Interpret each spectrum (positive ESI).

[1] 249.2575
55.0551:150[C4H7+]  57.0708:104[C4H9+]  67.0550:395[C5H7+]  69.0342:37  69.0707:179[C5H9+]  71.0863:44[C5H11+]  79.0549:60[C6H7+]  81.0706:587[C6H9+]  83.0862:225[C6H11+]  85.0289:31  93.0706:46[C7H9+]  95.0861:999[C7H11+]  97.1017:99[C7H13+]  109.1016:616[C8H13+]  111.1171:31  123.1171:268[C9H15+]  137.1325:68[C10H17+]  249.2581:142[C18H33+ (precursor)]
Annotation: Composition C18H33+; not identified further. Collision energy 27.5.

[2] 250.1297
98.9846:83  136.0618:999[C5H6N5+]  250.1299:800[C11H16N5O2+ (precursor)]
Annotation: Composition C11H16N5O2+; not identified further. Collision energy 27.5.

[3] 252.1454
81.0705:32  136.0617:999[C5H6N5+]  234.1348:145[C11H16N5O+ (H2O lost)]  252.1454:414[C11H18N5O2+ (precursor)]
Annotation: Likely formula C11H17N5O2 ([M+H]+, ion C11H18N5O2+). Likely class: Imidazopyrimidines. Collision energy 27.5.

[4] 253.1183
60.0452:604[C2H6NO+]  98.9847:670  103.0546:44[C8H7+]  116.9949:36  120.0810:999[C8H10N+]  131.0490:35  144.0808:31  166.0864:554[C9H12NO2+ (C3H5NO2 lost)]  207.1127:133[C11H15N2O2+ (CH2O2 lost)]  253.1181:57[C12H17N2O4+ (precursor)]
Annotation: Ser-phe, NC(CO)C(=O)NC(Cc1ccccc1)C(=O)O or a close isomer (C12H16N2O4, [M+H]+). Likely class: Carboxylic acids and derivatives. Collision energy 27.5.
Chance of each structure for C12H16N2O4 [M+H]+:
  Ser-phe, NC(CO)C(=O)NC(Cc1ccccc1)C(=O)O: 91%
  other: 9%

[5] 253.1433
79.0549:262[C6H7+]  81.0705:504[C6H9+]  91.0548:268[C7H7+]  93.0704:398[C7H9+]  95.0860:190[C7H11+]  98.9846:785  105.0702:290[C8H9+]  107.0859:218[C8H11+]  109.0650:309[C7H9O+]  121.0650:999[C8H9O+]  139.0753:234[C8H11O2+]  147.1168:293[C11H15+]  175.1116:182[C12H15O+ (C2H6O3 lost)]  189.1272:229[C13H17O+ (CH2O2 + H2O lost)]  193.1223:218[C12H17O2+ (C2H4O2 lost)]  199.1116:331[C14H15O+ (3 H2O lost)]  217.1223:719[C14H17O2+ (2 H2O lost)]  235.1329:251[C14H19O3+ (H2O lost)]
Annotation: Composition C14H21O4+; not identified further. Collision energy 27.5.

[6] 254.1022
79.0549:180[C6H7+]  80.0501:44[C5H6N+]  93.0577:72  98.9846:215  106.0653:128[C7H8N+]  108.0812:85[C7H10N+]  124.0758:129[C7H10NO+]  134.0602:126[C8H8NO+]  136.0755:88[C8H10NO+]  162.0548:82[C9H8NO2+ (C3H8O3 lost)]  162.0913:62[C10H12NO+ (C2H4O4 lost)]  164.0704:68[C9H10NO2+ (C3H6O3 lost)]  164.1071:59[C10H14NO+ (C2H2O4 lost)]  180.0655:999[C9H10NO3+ (C3H6O2 lost)]  190.0859:77[C11H12NO2+ (CH2O2 + H2O lost)]  206.0809:66[C11H12NO3+ (CH4O2 lost)]  236.0921:78[C12H14NO4+ (H2O lost)]  254.1023:455[C12H16NO5+ (precursor)]
Annotation: Likely formula C12H15NO5 ([M+H]+, ion C12H16NO5+). Collision energy 27.5.
Chance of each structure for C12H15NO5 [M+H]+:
  CC1(C)OC(=O)c2c1ccn(CC(O)CO)c2=O: 21%
  CCC1(O)C(=O)OCc2c1cc(C(C)O)[nH]c2=O (in silico): 4%
  other: 75%

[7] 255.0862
57.0343:162[C3H5O+]  79.0549:144[C6H7+]  81.0705:115[C6H9+]  83.0496:111[C5H7O+]  85.0290:105[C4H5O2+]  91.0546:164[C7H7+]  98.9846:544  107.0492:99[C7H7O+]  117.0703:114[C9H9+]  135.0437:113[C8H7O2+]  137.0598:153[C8H9O2+]  163.0753:298[C10H11O2+ (C2H4O4 lost)]  165.0546:133[C9H9O3+ (C3H6O3 lost)]  177.0548:112[C10H9O3+ (C2H6O3 lost)]  191.0704:761[C11H11O3+ (CH2O2 + H2O lost)]  219.0652:467[C12H11O4+ (2 H2O lost)]  237.0754:999[C12H13O5+ (H2O lost)]  255.0852:126[C12H15O6+ (precursor)]
Annotation: Likely formula C12H14O6 ([M+H]+, ion C12H15O6+). Collision energy 27.5.
Chance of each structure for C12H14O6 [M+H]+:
  Quadricinctone C, Cc1c(O)cc(O)c2c1C(C)C(O)(CO)OC2=O: 21%
  other: 79%

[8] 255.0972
57.0345:31[C3H5O+]  80.0500:34[C5H6N+]  106.0292:75[C6H4NO+]  123.0555:999[C6H7N2O+]
Annotation: Nicotinamide riboside, C11H15N2O5, [M]+, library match (level 2). SMILES NC(=O)c1ccc[n+](C2OC(CO)C(O)C2O)c1. Class: Organooxygen compounds. Collision energy 27.5.

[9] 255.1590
55.0551:352[C4H7+]  57.0344:461[C3H5O+]  67.0551:822[C5H7+]  69.0707:287[C5H9+]  79.0549:709[C6H7+]  81.0706:428[C6H9+]  83.0499:318[C5H7O+]  91.0548:366[C7H7+]  93.0704:739[C7H9+]  95.0496:211[C6H7O+]  98.9846:620  105.0702:241[C8H9+]  107.0496:341[C7H7O+]  107.0859:509[C8H11+]  131.0493:999[C9H7O+]  135.1169:720[C10H15+]  161.0597:272  255.1587:214[C14H23O4+ (precursor)]
Annotation: Composition C14H23O4+; not identified further. Collision energy 27.5.

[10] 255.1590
55.0551:352[C4H7+]  57.0344:461[C3H5O+]  67.0551:822[C5H7+]  69.0707:287[C5H9+]  79.0549:709[C6H7+]  81.0706:428[C6H9+]  83.0499:318[C5H7O+]  91.0548:366[C7H7+]  93.0704:739[C7H9+]  95.0496:211[C6H7O+]  98.9846:620  105.0702:241[C8H9+]  107.0496:341[C7H7O+]  107.0859:509[C8H11+]  131.0493:999[C9H7O+]  135.1169:720[C10H15+]  161.0597:272  255.1587:214[C14H23O4+ (precursor)]
Annotation: Composition C14H23O4+; not identified further. Collision energy 27.5.

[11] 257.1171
79.0549:78[C6H7+]  81.0705:54[C6H9+]  91.0547:120[C7H7+]  105.0703:79[C8H9+]  107.0495:206[C7H7O+]  115.0546:45[C9H7+]  123.0444:34  125.0599:63[C7H9O2+]  133.0648:169[C9H9O+]  137.0597:999[C8H9O2+]  239.1063:54[C16H15O2+ (H2O lost)]
Annotation: Composition C16H17O3+; not identified further. Collision energy 27.5.

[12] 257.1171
79.0549:70[C6H7+]  91.0548:133[C7H7+]  95.0498:31  95.0860:49[C7H11+]  105.0704:75[C8H9+]  107.0495:192[C7H7O+]  115.0546:49[C9H7+]  119.0860:40[C9H11+]  125.0600:63[C7H9O2+]  133.0649:169[C9H9O+]  137.0598:999[C8H9O2+]  137.0956:41[C9H13O+]  239.1065:54[C16H15O2+ (H2O lost)]
Annotation: Composition C16H17O3+; not identified further. Collision energy 27.5.

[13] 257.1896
55.0551:115[C4H7+]  67.0550:261[C5H7+]  81.0705:154[C6H9+]  91.0547:174[C7H7+]  95.0862:89[C7H11+]  105.0703:147[C8H9+]  117.0702:147[C9H9+]  129.0701:114[C10H9+]  131.0856:999[C10H11+]  143.0856:271[C11H11+]  145.1011:713[C11H13+]  157.1015:139[C12H13+]  159.1169:113[C12H15+ (C6H10O lost)]  169.1015:90[C13H13+ (C5H12O lost)]  171.1167:133[C13H15+ (C5H10O lost)]  183.1168:94[C14H15+ (C4H10O lost)]  239.1799:84[C18H23+ (H2O lost)]  257.1900:410[C18H25O+ (precursor)]
Annotation: Composition C18H25O+; not identified further. Collision energy 27.5.

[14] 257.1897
67.0550:208[C5H7+]  79.0549:149[C6H7+]  81.0705:172[C6H9+]  91.0547:274[C7H7+]  93.0703:174[C7H9+]  95.0859:163[C7H11+]  105.0702:267[C8H9+]  117.0701:183[C9H9+]  119.0856:151[C9H11+]  131.0855:460[C10H11+]  143.0854:153[C11H11+]  145.0646:177[C10H9O+]  145.1011:375[C11H13+]  159.0804:147[C11H11O+ (C7H14 lost)]  159.1167:163[C12H15+ (C6H10O lost)]  161.0959:164[C11H13O+ (C7H12 lost)]  173.0961:214[C12H13O+ (C6H12 lost)]  257.1898:999[C18H25O+ (precursor)]
Annotation: Composition C18H25O+; not identified further. Collision energy 27.5.

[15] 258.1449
56.0503:42[C3H6N+]  56.9656:96  61.0292:52[C2H5O2+]  70.0658:39  84.0450:237[C4H6NO+]  84.0814:999[C5H10N+]  86.0969:42[C5H12N+]  100.0220:304  129.1023:936[C6H13N2O+]  130.0499:63[C5H8NO3+]  132.0075:35  146.0270:285  146.9967:32  148.0200:46  165.0070:36  213.0698:56  240.1339:38  258.1453:42[C11H20N3O4+ (precursor)]
Annotation: Composition C11H20N3O4+; not identified further. Likely class: Carboxylic acids and derivatives. Collision energy 27.5.
Chance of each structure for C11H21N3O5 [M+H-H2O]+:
  gamma-Glutamyllysine, NCCCCC(NC(=O)CCC(N)C(=O)O)C(=O)O: 13%
  other: 87%

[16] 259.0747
56.9656:47  74.0066:76[C2H4NS+]  84.0814:48[C5H10N+]  100.0220:999[C4H6NS+]  118.0323:48[C4H8NOS+]  146.0270:876[C5H8NO2S+]  213.0693:225[C9H13N2O2S+ (CH2O2 lost)]  259.0750:135[C10H15N2O4S+ (precursor)]
Annotation: Composition C10H15N2O4S+; not identified further. Likely class: Carboxylic acids and derivatives. Collision energy 27.5.

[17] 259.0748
65.0394:57[C5H5+]  67.0550:294[C5H7+]  95.0497:105[C6H7O+]  99.0268:68[C5H7S+]  114.0378:31  125.0057:43[C6H5OS+]  127.0214:40[C6H7OS+]  138.0549:781[C7H8NO2+]  142.0323:40[C6H8NOS+]  152.0166:47[C7H6NOS+]  153.0005:39  168.0476:40[C8H10NOS+ (C2H5NO3 lost)]  170.0270:999[C7H8NO2S+ (C3H7NO2 lost)]  242.0483:67[C10H12NO4S+ (NH3 lost)]
Annotation: Likely formula C10H14N2O4S ([M+H]+, ion C10H15N2O4S+). Likely class: Carboxylic acids and derivatives. Collision energy 27.5.
Chance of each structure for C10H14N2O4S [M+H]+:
  CC1=C(CCSCC(N)C(=O)O)C(=O)NC1=O (in silico): 10%
  other: 90%

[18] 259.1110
56.0503:603[C3H6N+]  58.9958:203[C2H3S+]  79.0549:141[C6H7+]  84.0450:113[C4H6NO+]  85.0112:286[C4H5S+]  86.0064:195[C3H4NS+]  96.0812:110[C6H10N+]  98.0968:908[C6H12N+]  102.0553:173[C4H8NO2+]  110.0967:185[C7H12N+]  112.0396:114[C5H6NO2+]  113.0422:413[C6H9S+]  116.0167:351[C4H6NOS+]  122.0966:117[C8H12N+]  156.0841:617[C8H14NS+]  156.1018:797[C8H14NO2+]  216.0688:181[C9H14NO3S+ (C2H5N lost)]  259.1107:999[C11H19N2O3S+ (precursor)]
Annotation: Likely formula C11H18N2O3S ([M+H]+, ion C11H19N2O3S+). Likely class: Carboxylic acids and derivatives. Collision energy 27.5.

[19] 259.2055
69.0706:462[C5H9+]  71.0503:301  81.0706:217[C6H9+]  85.0655:252[C5H9O+]  93.0703:196[C7H9+]  95.0861:202[C7H11+]  105.0703:268[C8H9+]  107.0861:247[C8H11+]  119.0857:633[C9H11+]  123.1170:274[C9H15+]  133.1013:464[C10H13+]  145.1010:443[C11H13+]  147.1167:255[C11H15+]  159.1171:331[C12H15+]  161.1324:385[C12H17+ (C6H10O lost)]  175.1482:890[C13H19+ (C5H8O lost)]  201.1636:348[C15H21+ (C3H6O lost)]  259.2057:999[C18H27O+ (precursor)]
Annotation: Composition C18H27O+; not identified further. Likely class: Prenol lipids. Collision energy 27.5.

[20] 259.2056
79.0548:326[C6H7+]  81.0705:286[C6H9+]  91.0548:608[C7H7+]  105.0702:960[C8H9+]  117.0701:462[C9H9+]  119.0858:570[C9H11+]  131.0856:515[C10H11+]  133.1013:504[C10H13+]  143.0854:313[C11H11+]  145.1010:430[C11H13+]  147.1169:404[C11H15+]  159.1168:648[C12H15+]  161.1324:312[C12H17+ (C6H10O lost)]  171.1167:287[C13H15+ (C5H12O lost)]  173.1326:331[C13H17+ (C5H10O lost)]  185.1323:289[C14H17+ (C4H10O lost)]  241.1952:360[C18H25+ (H2O lost)]  259.2056:999[C18H27O+ (precursor)]
Annotation: Composition C18H27O+; not identified further. Collision energy 27.5.

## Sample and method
Source given for the study: Sesbania cannabina
Mass spectrometer: Q Exactive
Dataset: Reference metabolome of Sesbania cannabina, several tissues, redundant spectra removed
